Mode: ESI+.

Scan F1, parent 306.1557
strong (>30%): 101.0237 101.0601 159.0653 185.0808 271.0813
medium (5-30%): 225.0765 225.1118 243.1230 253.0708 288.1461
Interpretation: Ion formula probably C13H24NO7+. Confidence 0.80. Eluted at 2.7 min.
Peak assignments: 288.1461 C13H22NO6+ (H2O lost) | 243.1230 C12H19O5+ (CH5NO2 lost) | 225.1118 C12H17O4+ (CH7NO3 lost) | 225.0765 C11H13O5+ (C2H11NO2 lost) | 185.0808 C9H13O4+ | 159.0653 C7H11O4+ | 101.0601 C5H9O2+ | 101.0237 C4H5O3+

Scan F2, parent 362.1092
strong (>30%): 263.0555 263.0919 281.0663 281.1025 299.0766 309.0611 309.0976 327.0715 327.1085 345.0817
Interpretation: C14H20NO10+; most likely C14H16O10 as [M+NH4]+. No structure assigned. Confidence 0.99. Eluted at 2.7 min.
Peak assignments: 345.0817 C14H17O10+ (NH3 lost) | 327.0715 C14H15O9+ (H2O + NH3 lost) | 309.0611 C14H13O8+ (2 H2O + NH3 lost) | 299.0766 C13H15O8+ (CH5NO2 lost) | 281.0663 C13H13O7+ (CH7NO3 lost) | 263.0555 C13H11O6+ (CH9NO4 lost)

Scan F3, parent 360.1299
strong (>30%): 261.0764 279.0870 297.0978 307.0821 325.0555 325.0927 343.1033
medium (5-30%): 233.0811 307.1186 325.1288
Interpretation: C15H22NO9+; most likely C15H18O9 as [M+NH4]+. No structure assigned. Confidence 0.99. Eluted at 2.7 min.
Peak assignments: 343.1033 C15H19O9+ (NH3 lost) | 325.0927 C15H17O8+ (H2O + NH3 lost) | 307.0821 C15H15O7+ (2 H2O + NH3 lost) | 297.0978 C14H17O7+ (CH5NO2 lost) | 279.0870 C14H15O6+ (CH7NO3 lost) | 261.0764 C14H13O5+ (CH9NO4 lost) | 233.0811 C13H13O4+

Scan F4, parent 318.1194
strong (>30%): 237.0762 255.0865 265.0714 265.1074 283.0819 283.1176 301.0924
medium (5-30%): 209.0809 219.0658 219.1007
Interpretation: C13H20NO8+; most likely C13H16O8 as [M+NH4]+. No structure assigned. Confidence 0.98. Eluted at 2.7 min.
Peak assignments: 301.0924 C13H17O8+ (NH3 lost) | 283.0819 C13H15O7+ (H2O + NH3 lost) | 265.0714 C13H13O6+ (2 H2O + NH3 lost) | 255.0865 C12H15O6+ (CH5NO2 lost) | 237.0762 C12H13O5+ (CH7NO3 lost) | 219.0658 C12H11O4+ (CH9NO4 lost) | 209.0809 C11H13O4+

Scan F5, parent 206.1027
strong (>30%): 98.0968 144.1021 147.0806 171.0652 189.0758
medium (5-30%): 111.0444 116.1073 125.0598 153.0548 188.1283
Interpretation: The ion is C8H16NO5+. Confidence 1.00. Eluted at 2.7 min.
Peak assignments: 189.0758 C8H13O5+ (NH3 lost) | 171.0652 C8H11O4+ (H2O + NH3 lost) | 153.0548 C8H9O3+ (2 H2O + NH3 lost) | 125.0598 C7H9O2+ (CH7NO3 lost) | 111.0444 C6H7O2+ (C2H9NO3 lost)

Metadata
Source given for the study: Cyanobacteria
Acquired on: Q Exactive
Preparation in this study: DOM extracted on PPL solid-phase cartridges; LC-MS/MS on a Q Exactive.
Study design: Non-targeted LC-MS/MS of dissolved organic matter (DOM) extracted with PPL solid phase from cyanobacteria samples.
Extract: PPL solid phase extraction
Material: dissolved organic matter PPL extract
Dataset: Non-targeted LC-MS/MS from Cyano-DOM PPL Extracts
